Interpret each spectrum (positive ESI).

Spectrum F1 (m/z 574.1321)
177.0878 = 48
207.0983 = 51
219.0646 = 45 (C12H11O4+)
255.0644 = 91 (C15H11O4+)
272.0909 = 68 (C15H14NO4+)
282.0752 = 68 (C16H12NO4+)
284.0909 = 43 (C16H14NO4+)
310.0703 = 44 (C17H12NO5+)
312.0856 = 84 (C17H14NO5+)
328.0806 = 69 (C17H14NO6+)
512.1328 = 100 (C29H22NO8+ loss of CH2O3)
528.1274 = 75 (C29H22NO9+ loss of CH2O2)
556.1214 = 67 (C30H22NO10+ loss of H2O)
574.1329 = 56 (C30H24NO11+ (precursor))
Call: Ion C30H24NO11+, likely [M+H]+ of C30H23NO11; structure open. (p = 0.95). Retention 4.2 min.

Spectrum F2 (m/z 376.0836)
242.0804 = 7 (C14H12NO3+)
270.0753 = 100 (C15H12NO4+)
271.0828 = 69 (C15H13NO4+•)
271.1317 = 5
272.0901 = 22 (C15H14NO4+)
297.0566 = 6 (C17H13O3S+ loss of CH5NO3)
298.0518 = 17 (C16H12NO3S+ loss of C2H6O3)
304.0629 = 9 (C15H14NO4S+ loss of C3H4O2)
340.0624 = 10 (C18H14NO4S+ loss of 2 H2O)
341.0451 = 10
341.1738 = 6
358.0735 = 10 (C18H16NO5S+ loss of H2O)
359.1831 = 8
376.0843 = 19 (C18H18NO6S+ (precursor))
Call: Ion C18H18NO6S+, likely [M+H]+ of C18H17NO6S; structure open. (p = 0.72). Retention 4.3 min.

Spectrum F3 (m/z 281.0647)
163.0747 = 4 (C10H11O2+)
191.0697 = 91 (C11H11O3+ loss of C2H2O4)
192.0731 = 6
193.0490 = 13 (C10H9O4+ loss of C3H4O3)
217.0853 = 3
219.0646 = 100 (C12H11O4+ loss of CH2O3)
219.1001 = 5
220.0678 = 10
220.0936 = 3
221.0437 = 55 (C11H9O5+ loss of C2H4O2)
222.0471 = 4
245.0801 = 29
263.0544 = 21 (C13H11O6+ loss of H2O)
281.0651 = 5 (C13H13O7+ (precursor))
Call: Ion C13H13O7+, likely [M+H]+ of C13H12O7; structure open. (p = 0.95). Retention 4.3 min.

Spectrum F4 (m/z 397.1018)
280.0959 = 19 (C17H14NO3+)
306.0750 = 23 (C18H12NO4+ loss of C2H5NO3)
307.0780 = 3
308.0907 = 58 (C18H14NO4+ loss of C2H3NO3)
309.0939 = 6
324.0855 = 10 (C18H14NO5+ loss of C2H3NO2)
334.0698 = 100 (C19H12NO5+ loss of CH5NO2)
335.0731 = 13
352.0802 = 14 (C19H14NO6+ loss of CH3NO)
370.0906 = 44 (C19H16NO7+ loss of HCN)
371.0941 = 5
379.0908 = 16 (C20H15N2O6+ loss of H2O)
380.0945 = 2
397.0972 = 3
Call: Ion C20H17N2O7+, likely [M+H]+ of C20H16N2O7; structure open. (p = 0.77). Retention 4.3 min.

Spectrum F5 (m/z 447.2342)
179.0698 = 2 (C10H11O3+)
205.0466 = 10 (C9H10NaO4+)
247.1662 = 41 (C14H24NaO2+)
248.1695 = 4
307.1872 = 3 (C16H28NaO4+)
336.0030 = 3
341.2075 = 9 (C20H30NaO3+)
359.2181 = 38 (C20H32NaO4+ loss of C3H4O3)
360.2214 = 5
392.0652 = 15
428.2884 = 2
429.2238 = 4 (C23H34NaO6+ loss of H2O)
430.2242 = 2
447.2344 = 100 (C23H36NaO7+ (precursor))
Call: Ion C23H36NaO7+, likely [M+Na]+ of C23H36O7; structure open. (p = 0.99). Retention 4.4 min.

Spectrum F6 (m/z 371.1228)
147.0648 = 4 (C6H11O4+)
208.0782 = 3
226.0891 = 4
255.0641 = 3
294.0749 = 13 (C17H12NO4+ loss of C2H7NO2)
308.0908 = 5 (C18H14NO4+ loss of CH5NO2)
311.1018 = 4
312.0850 = 8 (C17H14NO5+ loss of C2H5NO)
336.0855 = 100 (C19H14NO5+ loss of H2O + NH3)
337.0886 = 12
353.1123 = 33 (C19H17N2O5+ loss of H2O)
354.0947 = 35
355.0988 = 5
371.1221 = 35 (C19H19N2O6+ (precursor))
Call: Ion formula C19H19N2O6+; adduct and structure open. (p = 0.97). Retention 4.4 min.

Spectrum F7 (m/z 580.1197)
259.0597 = 3
273.0756 = 3
471.1070 = 3
472.1107 = 3
490.1251 = 3
499.1018 = 3
503.0959 = 3
516.1027 = 3
518.1189 = 11 (C29H21NNaO7+ loss of CH2O3)
539.0812 = 4
544.0988 = 9
562.1088 = 100 (C30H21NNaO9+ loss of H2O)
563.1118 = 19
580.1195 = 14 (C30H23NNaO10+ (precursor))
Call: Ion C30H23NNaO10+, likely [M+Na]+ of C30H23NO10; structure open. (p = 0.95). Retention 4.5 min.

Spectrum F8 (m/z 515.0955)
161.0591 = 5 (C10H9O2+)
187.0386 = 6 (C11H7O3+)
189.0541 = 8 (C11H9O3+)
203.0334 = 4 (C11H7O4+)
229.0488 = 5 (C13H9O4+)
243.0644 = 4 (C14H11O4+)
257.0437 = 16 (C14H9O5+)
258.0513 = 15 (C14H10O5+•)
259.0588 = 7 (C14H11O5+)
325.0328 = 4 (C17H9O7+)
333.0273 = 4
362.0771 = 5 (C21H14O6+•)
447.1059 = 7
515.0957 = 100 (C28H19O10+ (precursor))
Call: Ion formula C28H19O10+; adduct and structure open. (p = 0.99). Retention 4.5 min.

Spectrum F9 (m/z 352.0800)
237.0777 = 4
265.0727 = 6
280.0960 = 54 (C17H14NO3+ loss of C2O3)
281.0672 = 3
281.0995 = 6
296.0907 = 7 (C17H14NO4+ loss of C2O2)
308.0908 = 100 (C18H14NO4+ loss of CO2)
309.0940 = 12
324.0856 = 35 (C18H14NO5+ loss of CO)
325.0889 = 4
334.0697 = 5 (C19H12NO5+ loss of H2O)
337.0569 = 8
352.0804 = 16 (C19H14NO6+ (precursor))
Call: Ion C19H14NO6+, likely [M+H]+ of C19H13NO6; structure open. (p = 0.93). Retention 4.6 min.

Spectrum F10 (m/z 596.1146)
292.0572 = 39 (C15H11NNaO4+)
293.0605 = 4
306.0750 = 3
318.0731 = 2
328.0575 = 4 (C18H11NNaO4+)
333.0592 = 11 (C16H13O8+)
534.1149 = 10 (C29H21NNaO8+ loss of CH2O3)
578.1038 = 100 (C30H21NNaO10+ loss of H2O)
579.1039 = 18
596.1145 = 61 (C30H23NNaO11+ (precursor))
Call: Ion C30H23NNaO11+, likely [M+Na]+ of C30H23NO11; structure open. (p = 0.94). Retention 4.6 min.

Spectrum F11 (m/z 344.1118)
95.0489 = 33 (C6H7O+)
95.0853 = 31 (C7H11+)
123.0437 = 65 (C7H7O2+)
141.0543 = 16 (C7H9O3+)
145.1008 = 26 (C11H13+)
163.0361 = 19
187.1477 = 16
203.1041 = 40
203.1425 = 29
297.1837 = 22
308.0908 = 100 (C18H14NO4+ loss of 2 H2O)
325.1788 = 32
326.1011 = 93 (C18H16NO5+ loss of H2O)
344.1117 = 44 (C18H18NO6+ (precursor))
Call: Ion C18H18NO6+, likely [M+H]+ of C18H17NO6; structure open. (p = 0.81). Retention 4.7 min.

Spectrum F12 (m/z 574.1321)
203.0697 = 7 (C12H11O3+)
219.0645 = 7 (C12H11O4+)
231.0645 = 25 (C13H11O4+)
257.0438 = 7 (C14H9O5+)
272.0909 = 76 (C15H14NO4+)
298.0699 = 100 (C16H12NO5+)
299.0734 = 9
442.1267 = 9 (C26H20NO6+)
486.1163 = 9 (C27H20NO8+ loss of C3H4O3)
512.1322 = 9 (C29H22NO8+ loss of CH2O3)
528.1279 = 12 (C29H22NO9+ loss of CH2O2)
538.1113 = 7 (C30H20NO9+ loss of 2 H2O)
556.1218 = 9 (C30H22NO10+ loss of H2O)
557.1069 = 14 (C30H21O11+ loss of NH3)
Call: Ion C30H24NO11+, likely [M+H]+ of C30H23NO11; structure open. (p = 0.99). Retention 4.8 min.

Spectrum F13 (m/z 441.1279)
71.0490 = 8 (C4H7O+)
81.0697 = 5 (C6H9+)
173.0955 = 6 (C12H13O+)
282.0752 = 17 (C16H12NO4+)
326.0648 = 30 (C17H12NO6+)
344.0751 = 30 (C17H14NO7+ loss of C5H7NO)
377.1118 = 100 (C21H17N2O5+ loss of CH2O2 + H2O)
378.1152 = 14
395.1222 = 62 (C21H19N2O6+ loss of CH2O2)
396.1255 = 8
423.1175 = 32 (C22H19N2O7+ loss of H2O)
423.2445 = 11
424.1211 = 5
441.1292 = 53 (C22H21N2O8+ (precursor))
Call: Ion C22H21N2O8+, likely [M+H]+ of C22H20N2O8; structure open. (p = 0.78). Retention 4.9 min.

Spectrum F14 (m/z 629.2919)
138.0522 = 3 (C5H9NNaO2+)
237.1203 = 5 (C10H18N2NaO3+)
334.1725 = 6 (C15H25N3NaO4+)
336.1195 = 5 (C18H19NNaO4+)
358.0365 = 4
384.1877 = 3 (C19H27N3NaO4+)
433.1718 = 20
434.1750 = 3
481.2406 = 5 (C24H34N4NaO5+)
486.2346 = 14 (C27H33N3NaO4+)
487.2376 = 3
532.2403 = 25 (C28H35N3NaO6+ loss of C5H7NO)
533.2435 = 4
629.2916 = 100 (C33H42N4NaO7+ (precursor))
Call: Ion C33H42N4NaO7+, likely [M+Na]+ of C33H42N4O7; structure open. (p = 0.99). Retention 4.9 min.

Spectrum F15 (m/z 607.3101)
70.0650 = 100 (C4H8N+)
120.0804 = 9 (C8H10N+)
169.1330 = 28 (C9H17N2O+)
197.1279 = 11 (C10H17N2O2+)
247.0594 = 7 (C13H11O5+)
268.1325 = 13 (C17H18NO2+)
296.1273 = 8 (C18H18NO3+)
298.0703 = 10 (C16H12NO5+)
393.1796 = 31 (C23H25N2O4+)
456.1064 = 8
484.1396 = 6
492.2468 = 5 (C28H34N3O5+)
502.1457 = 5
510.1168 = 12
Call: Ion C33H43N4O7+, likely [M+H]+ of C33H42N4O7; structure open. Likely class: Carboxylic acids and derivatives. This ion alone may not settle the call. (p = 0.92). Retention 4.9 min.

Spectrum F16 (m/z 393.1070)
264.0886 = 2
319.1064 = 3
331.1067 = 8 (C20H15N2O3+ loss of CH2O3)
332.0772 = 4
347.1014 = 10 (C20H15N2O4+ loss of CH2O2)
360.0729 = 3
375.0961 = 100 (C21H15N2O5+ loss of H2O)
376.0993 = 15
393.1068 = 33 (C21H17N2O6+ (precursor))
Call: Ion formula C21H17N2O6+; adduct and structure open. (p = 0.96). Retention 5.1 min.

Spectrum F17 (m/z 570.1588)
191.0699 = 6 (C11H11O3+)
219.0645 = 25 (C12H11O4+)
221.0440 = 4 (C11H9O5+)
243.0645 = 100 (C14H11O4+)
244.0678 = 7
247.0592 = 7 (C13H11O5+)
265.0700 = 10 (C13H13O6+)
271.0593 = 58 (C15H11O5+)
272.0625 = 5
273.0748 = 6 (C15H13O5+)
473.1220 = 8 (C27H21O8+ loss of CH7NO4)
475.1006 = 11 (C26H19O9+ loss of C2H9NO3)
517.1105 = 4 (C28H21O10+ loss of 2 H2O + NH3)
535.1224 = 21 (C28H23O11+ loss of H2O + NH3)
Call: Ion C28H28NO12+, likely [M+NH4]+ of C28H24O12; structure open. (p = 0.90). Retention 5.2 min.

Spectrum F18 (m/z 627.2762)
138.0522 = 4 (C5H9NNaO2+)
237.1203 = 4 (C10H18N2NaO3+)
295.1042 = 4 (C15H16N2NaO3+)
334.1068 = 2 (C20H16NO4+)
334.1723 = 8 (C15H25N3NaO4+)
348.1668 = 2 (C19H23N3NaO2+)
394.1721 = 9 (C20H25N3NaO4+)
431.1562 = 7
484.2188 = 7 (C27H31N3NaO4+)
491.2249 = 14 (C25H32N4NaO5+)
492.2285 = 2
530.2246 = 7 (C28H33N3NaO6+ loss of C5H7NO)
599.2819 = 6 (C32H40N4NaO6+ loss of CO)
627.2760 = 100 (C33H40N4NaO7+ (precursor))
Call: Ion C33H40N4NaO7+, likely [M+Na]+ of C33H40N4O7; structure open. This ion alone may not settle the call. (p = 0.92). Retention 5.4 min.

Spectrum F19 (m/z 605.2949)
70.0650 = 100 (C4H8N+)
116.0703 = 42 (C5H10NO2+)
120.0804 = 12 (C8H10N+)
147.0436 = 6 (C9H7O2+)
169.1331 = 48 (C9H17N2O+)
172.1115 = 7 (C12H14N+)
197.1279 = 19 (C10H17N2O2+)
213.1228 = 10 (C10H17N2O3+)
266.1168 = 8 (C17H16NO2+)
381.1796 = 17 (C22H25N2O4+)
391.1640 = 5 (C23H23N2O4+)
409.1745 = 29 (C23H25N2O5+)
577.3002 = 17 (C32H41N4O6+ loss of CO)
605.2948 = 20 (C33H41N4O7+ (precursor))
Call: Ion C33H41N4O7+, likely [M+H]+ of C33H40N4O7; structure open. (p = 0.99). Retention 5.4 min.

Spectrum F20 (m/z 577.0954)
285.0384 = 50 (C15H9O6+)
313.0695 = 17 (C17H13O6+)
445.0907 = 22 (C25H17O8+)
454.0658 = 12 (C26H14O8+•)
469.0901 = 29 (C27H17O8+)
471.0670 = 34
487.1008 = 40 (C27H19O9+ loss of C2H2O4)
489.0793 = 11 (C26H17O10+ loss of C3H4O3)
497.0851 = 34 (C28H17O9+ loss of CH4O4)
513.0798 = 26 (C28H17O10+ loss of CH2O2 + H2O)
515.0953 = 17 (C28H19O10+ loss of CH2O3)
541.0745 = 22 (C29H17O11+ loss of 2 H2O)
559.0844 = 21 (C29H19O12+ loss of H2O)
577.0955 = 100 (C29H21O13+ (precursor))
Call: Ion C29H21O13+, likely [M+H]+ of C29H20O13; structure open. (p = 0.95). Retention 5.7 min.

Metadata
Species: Alternaria
Acquired on: Q Exactive
Preparation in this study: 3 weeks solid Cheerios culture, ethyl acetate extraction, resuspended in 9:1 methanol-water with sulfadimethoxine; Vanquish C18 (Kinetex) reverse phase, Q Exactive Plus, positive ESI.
Extract: ethyl acetate
Material: fungal culture extract
Time: 3 weeks
Method: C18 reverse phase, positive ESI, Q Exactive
Title: Chemical and Genetic Fungal Diversity
